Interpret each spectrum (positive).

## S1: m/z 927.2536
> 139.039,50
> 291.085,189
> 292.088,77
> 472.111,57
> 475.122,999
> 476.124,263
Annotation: Peaks explained: 291.085 C15H15O6+, 139.039 C7H7O3+. The ion is C42H48NaO22+. Likely class: Flavonoids. Observed at 56 s.

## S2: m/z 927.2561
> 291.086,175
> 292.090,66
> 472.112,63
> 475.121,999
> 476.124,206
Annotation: The ion is C42H48NaO22+. Likely class: Flavonoids. Observed at 52 s.

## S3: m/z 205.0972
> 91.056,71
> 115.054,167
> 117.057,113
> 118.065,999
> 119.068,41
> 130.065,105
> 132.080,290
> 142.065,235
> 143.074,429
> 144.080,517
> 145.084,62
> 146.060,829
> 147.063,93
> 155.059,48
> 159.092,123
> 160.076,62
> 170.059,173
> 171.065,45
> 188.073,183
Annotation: Tryptophan, C11H12N2O2, [M+H]+, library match (level 2). SMILES NC(Cc1c[nH]c2ccccc12)C(=O)O. Compound class: Organoheterocyclic compounds / Indoles and derivatives. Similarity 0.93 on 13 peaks. Observed at 44 s.

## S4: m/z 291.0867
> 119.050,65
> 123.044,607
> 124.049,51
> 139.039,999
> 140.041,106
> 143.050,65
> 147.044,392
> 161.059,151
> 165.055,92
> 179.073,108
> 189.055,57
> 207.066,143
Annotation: epicatechin, C15H14O6, [M+H]+, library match (level 2). SMILES Oc1cc(O)c2c(c1)OC(c1ccc(O)c(O)c1)C(O)C2 Alternative with the same formula: 3`,4,4`,5,7-Pentahydroxyflavan (Oc1cc(O)c2c(c1)OC(c1ccc(O)c(O)c1)CC2O). Belongs to Phenylpropanoids and polyketides > Flavonoids. Observed at 186 s.

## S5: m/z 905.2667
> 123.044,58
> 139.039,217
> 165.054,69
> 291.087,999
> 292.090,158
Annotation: Fragment formulas: 291.087 C15H15O6+, 139.039 C7H7O3+. The ion is C42H49O22+. Likely class: Flavonoids. Observed at 50 s.
Chance of each structure for C21H24O11 [2M+H]+: Catechin 7-O-glucopyranoside, OCC1OC(Oc2cc(O)c3c(c2)OC(c2ccc(O)c(O)c2)C(O)C3)C(O)C(O)C1O: 30% | Catechin-5-O-glucoside, OCC1OC(Oc2cc(O)cc3c2CC(O)C(c2ccc(O)c(O)c2)O3)C(O)C(O)C1O: 18% | none of these: 52%

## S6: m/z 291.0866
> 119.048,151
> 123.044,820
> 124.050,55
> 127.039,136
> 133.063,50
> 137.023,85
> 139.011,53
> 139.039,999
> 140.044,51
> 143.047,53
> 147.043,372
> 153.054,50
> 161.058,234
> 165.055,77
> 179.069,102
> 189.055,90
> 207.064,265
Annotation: Putatively epicatechin (C15H14O6, [M+H]+): Oc1cc(O)c2c(c1)OC(c1ccc(O)c(O)c1)C(O)C2 The isomer 3`,4,4`,5,7-Pentahydroxyflavan (Oc1cc(O)c2c(c1)OC(c1ccc(O)c(O)c1)CC2O) fits about as well. Belongs to Flavonoids. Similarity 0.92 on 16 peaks. Observed at 38 s.

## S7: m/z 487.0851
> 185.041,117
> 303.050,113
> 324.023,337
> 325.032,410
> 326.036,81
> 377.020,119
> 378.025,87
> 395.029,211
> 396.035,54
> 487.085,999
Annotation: [M+Na]+ of C21H20O12: Hyperoside, O=c1c(OC2OC(CO)C(O)C(O)C2O)c(-c2ccc(O)c(O)c2)oc2cc(O)cc(O)c12, or an isomer much like it. Likely class: Flavonoids. Observed at 230 s.
Chance of each structure for C21H20O12 [M+Na]+: Hyperoside, O=c1c(OC2OC(CO)C(O)C(O)C2O)c(-c2ccc(O)c(O)c2)oc2cc(O)cc(O)c12: 41% | Spiraeoside, O=c1c(O)c(-c2ccc(OC3OC(CO)C(O)C(O)C3O)c(O)c2)oc2cc(O)cc(O)c12: 4% | none of these: 55%

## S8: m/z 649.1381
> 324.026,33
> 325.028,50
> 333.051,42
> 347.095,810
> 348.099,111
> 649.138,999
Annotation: [M+Na]+ of C27H30O17: Quercetin 3-O-sophoroside, O=c1c(OC2OC(CO)C(O)C(O)C2OC2OC(CO)C(O)C(O)C2O)c(-c2ccc(O)c(O)c2)oc2cc(O)cc(O)c12, or an isomer much like it. Likely class: Flavonoids. Observed at 210 s.
Chance of each structure for C27H30O17 [M+Na]+: Quercetin 3-gentiobioside, O=c1c(OC2OC(COC3OC(CO)C(O)C(O)C3O)C(O)C(O)C2O)c(-c2ccc(O)c(O)c2)oc2cc(O)cc(O)c12: 10% | Quercetin 3-O-sophoroside, O=c1c(OC2OC(CO)C(O)C(O)C2OC2OC(CO)C(O)C(O)C2O)c(-c2ccc(O)c(O)c2)oc2cc(O)cc(O)c12: 3% | none of these: 87%

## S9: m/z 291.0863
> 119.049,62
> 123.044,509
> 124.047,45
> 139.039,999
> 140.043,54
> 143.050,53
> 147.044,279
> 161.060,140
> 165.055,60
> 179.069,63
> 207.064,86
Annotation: Fragments: 147.044 C9H7O2+, 139.039 C7H7O3+, 123.044 C7H7O2+. C15H14O6, seen as [M+H]+. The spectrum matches epicatechin, Oc1cc(O)c2c(c1)OC(c1ccc(O)c(O)c1)C(O)C2 (MSI level 2). Alternative with the same formula: 3`,4,4`,5,7-Pentahydroxyflavan (Oc1cc(O)c2c(c1)OC(c1ccc(O)c(O)c1)CC2O). Compound class: Phenylpropanoids and polyketides > Flavonoids. Observed at 105 s.

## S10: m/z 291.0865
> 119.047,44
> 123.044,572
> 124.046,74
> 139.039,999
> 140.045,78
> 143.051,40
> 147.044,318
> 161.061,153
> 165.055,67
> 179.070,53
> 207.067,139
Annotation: Fragment formulas: 147.044 C9H7O2+, 139.039 C7H7O3+, 123.044 C7H7O2+. Level 2: epicatechin | C15H14O6 | [M+H]+ | Oc1cc(O)c2c(c1)OC(c1ccc(O)c(O)c1)C(O)C2 Could also be 3`,4,4`,5,7-Pentahydroxyflavan (Oc1cc(O)c2c(c1)OC(c1ccc(O)c(O)c1)CC2O). Belongs to Phenylpropanoids and polyketides / Flavonoids. Co-elutes with S5, which gives this ion as a fragment: possibly formed in the source. Observed at 49 s.

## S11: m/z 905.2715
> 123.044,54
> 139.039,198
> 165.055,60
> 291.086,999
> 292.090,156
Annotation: The ion is C42H49O22+. Likely class: Flavonoids. Observed at 53 s.
Chance of each structure for C21H24O11 [2M+H]+: Catechin 7-O-glucopyranoside, OCC1OC(Oc2cc(O)c3c(c2)OC(c2ccc(O)c(O)c2)C(O)C3)C(O)C(O)C1O: 30% | Catechin-5-O-glucoside, OCC1OC(Oc2cc(O)cc3c2CC(O)C(c2ccc(O)c(O)c2)O3)C(O)C(O)C1O: 18% | none of these: 52%

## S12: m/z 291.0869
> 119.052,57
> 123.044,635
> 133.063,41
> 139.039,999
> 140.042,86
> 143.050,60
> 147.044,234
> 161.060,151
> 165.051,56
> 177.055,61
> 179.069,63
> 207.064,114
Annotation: Main product ions: 147.044 C9H7O2+, 139.039 C7H7O3+, 123.044 C7H7O2+. Level 2: epicatechin | C15H14O6 | [M+H]+ | Oc1cc(O)c2c(c1)OC(c1ccc(O)c(O)c1)C(O)C2 The spectrum does not separate it from 3`,4,4`,5,7-Pentahydroxyflavan (Oc1cc(O)c2c(c1)OC(c1ccc(O)c(O)c1)CC2O). Belongs to Phenylpropanoids and polyketides / Flavonoids. Observed at 82 s.

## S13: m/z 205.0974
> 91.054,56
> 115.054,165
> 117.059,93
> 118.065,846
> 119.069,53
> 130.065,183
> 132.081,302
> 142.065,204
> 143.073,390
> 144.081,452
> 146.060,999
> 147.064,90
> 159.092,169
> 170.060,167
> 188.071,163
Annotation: Assigned ions: 146.060 C9H8NO+, 144.081 C10H10N+, 118.065 C8H8N+. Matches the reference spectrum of Tryptophan. Formula C11H12N2O2, ion [M+H]+, structure NC(Cc1c[nH]c2ccccc12)C(=O)O. (Organoheterocyclic compounds > Indoles and derivatives). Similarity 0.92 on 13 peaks. Observed at 58 s.

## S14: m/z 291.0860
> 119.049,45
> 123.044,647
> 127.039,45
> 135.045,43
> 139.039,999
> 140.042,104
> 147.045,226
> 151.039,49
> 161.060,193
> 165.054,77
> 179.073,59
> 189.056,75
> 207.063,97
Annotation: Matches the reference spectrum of epicatechin. Formula C15H14O6, ion [M+H]+, structure c1cc(O)c(O)cc1C1Oc2cc(O)cc(O)c2CC1O. The isomer 3`,4,4`,5,7-Pentahydroxyflavan (Oc1cc(O)c2c(c1)OC(c1ccc(O)c(O)c1)CC2O) fits about as well. (Flavonoids). Observed at 177 s.

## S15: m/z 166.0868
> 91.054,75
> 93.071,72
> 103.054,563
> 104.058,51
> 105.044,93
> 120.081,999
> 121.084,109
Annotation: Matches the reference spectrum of Phenylalanine. Formula C9H11NO2, ion [M+H]+, structure NC(Cc1ccccc1)C(=O)O. Belongs to Organic acids and derivatives / Carboxylic acids and derivatives. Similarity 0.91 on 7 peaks. Observed at 25 s.

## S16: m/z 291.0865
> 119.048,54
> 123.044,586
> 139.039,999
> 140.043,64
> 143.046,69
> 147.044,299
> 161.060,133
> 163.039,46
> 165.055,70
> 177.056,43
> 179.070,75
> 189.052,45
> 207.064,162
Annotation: Fragments: 207.064 C11H11O4+, 179.070 C10H11O3+, 161.060 C10H9O2+, 147.044 C9H7O2+, 139.039 C7H7O3+, 123.044 C7H7O2+. Neutral formula C15H14O6 ([M+H]+); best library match epicatechin, SMILES O1c2cc(O)cc(O)c2CC(O)C1c1ccc(O)c(O)c1. The isomer 3`,4,4`,5,7-Pentahydroxyflavan (Oc1cc(O)c2c(c1)OC(c1ccc(O)c(O)c1)CC2O) fits about as well. Belongs to Phenylpropanoids and polyketides > Flavonoids. Observed at 185 s.

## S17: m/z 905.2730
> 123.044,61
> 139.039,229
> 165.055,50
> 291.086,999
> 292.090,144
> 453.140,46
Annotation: The ion is C42H49O22+. Likely class: Flavonoids. Observed at 48 s.
Chance of each structure for C21H24O11 [2M+H]+: Catechin 7-O-glucopyranoside, OCC1OC(Oc2cc(O)c3c(c2)OC(c2ccc(O)c(O)c2)C(O)C3)C(O)C(O)C1O: 30% | Catechin-5-O-glucoside, OCC1OC(Oc2cc(O)cc3c2CC(O)C(c2ccc(O)c(O)c2)O3)C(O)C(O)C1O: 18% | none of these: 52%

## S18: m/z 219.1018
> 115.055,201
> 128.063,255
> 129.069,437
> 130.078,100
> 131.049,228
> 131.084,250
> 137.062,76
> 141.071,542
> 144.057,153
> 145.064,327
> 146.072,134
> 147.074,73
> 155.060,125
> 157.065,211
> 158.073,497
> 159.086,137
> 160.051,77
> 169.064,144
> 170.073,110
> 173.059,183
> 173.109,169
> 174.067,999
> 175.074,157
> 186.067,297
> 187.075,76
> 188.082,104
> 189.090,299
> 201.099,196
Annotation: Fragments: 141.071 C11H9+, 129.069 C10H9+. The ion is C13H15O3+. Observed at 219 s.

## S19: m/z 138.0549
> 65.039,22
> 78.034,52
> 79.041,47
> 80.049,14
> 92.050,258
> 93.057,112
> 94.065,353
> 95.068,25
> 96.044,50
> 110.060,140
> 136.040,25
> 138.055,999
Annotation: The ion is C7H8NO2+. Likely class: Pyridines and derivatives. Observed at 16 s.

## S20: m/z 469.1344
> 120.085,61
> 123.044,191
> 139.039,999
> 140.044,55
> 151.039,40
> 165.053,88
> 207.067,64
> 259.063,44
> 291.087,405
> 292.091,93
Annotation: Peaks explained: 291.087 C15H15O6+, 139.039 C7H7O3+, 123.044 C7H7O2+. Likely formula C21H24O12 ([M+H]+, ion C21H25O12+). Likely class: Flavonoids. Observed at 31 s.
Chance of each structure for C21H24O12 [M+H]+: O=C(OC1Cc2c(O)cc(O)cc2OC1c1ccc(O)c(O)c1)C(O)C(O)C(O)C(O)CO (in silico): 14% | none of these: 86%

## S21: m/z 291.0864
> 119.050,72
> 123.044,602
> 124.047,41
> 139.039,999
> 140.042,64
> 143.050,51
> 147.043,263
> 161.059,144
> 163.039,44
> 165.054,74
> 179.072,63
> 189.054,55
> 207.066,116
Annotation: [M+H]+ of epicatechin (C15H14O6); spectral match. Oc1cc(O)c2c(c1)OC(c1ccc(O)c(O)c1)C(O)C2 Could also be 3`,4,4`,5,7-Pentahydroxyflavan (Oc1cc(O)c2c(c1)OC(c1ccc(O)c(O)c1)CC2O). (Flavonoids). Observed at 104 s.

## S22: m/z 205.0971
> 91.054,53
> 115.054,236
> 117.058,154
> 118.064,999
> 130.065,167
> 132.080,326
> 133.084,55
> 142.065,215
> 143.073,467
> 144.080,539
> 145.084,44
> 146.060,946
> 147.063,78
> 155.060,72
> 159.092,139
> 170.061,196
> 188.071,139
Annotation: Fragments: 146.060 C9H8NO+, 144.080 C10H10N+, 142.065 C10H8N+, 132.080 C9H10N+, 118.064 C8H8N+, 115.054 C9H7+. Putatively Tryptophan (C11H12N2O2, [M+H]+): NC(Cc1c[nH]c2ccccc12)C(=O)O. Class: Indoles and derivatives. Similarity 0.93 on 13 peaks. Observed at 46 s.

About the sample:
Source given for the study: food metagenome
Acquired on: maXis
Study design: Untargeted LC-MS/MS metabolomics of a wide range of fruit, vegetable and other plant foods extracted with ethanol, as part of the Global FoodOmics project. Runs are single food items, with solvent blanks and standard mixes; no treatment comparison is intended.
Preparation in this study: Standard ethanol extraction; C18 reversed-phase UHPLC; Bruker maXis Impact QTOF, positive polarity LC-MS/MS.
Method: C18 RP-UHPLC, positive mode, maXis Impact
Extract: ethanol
Project: GFOP - Food - Plate20 fruit/veg
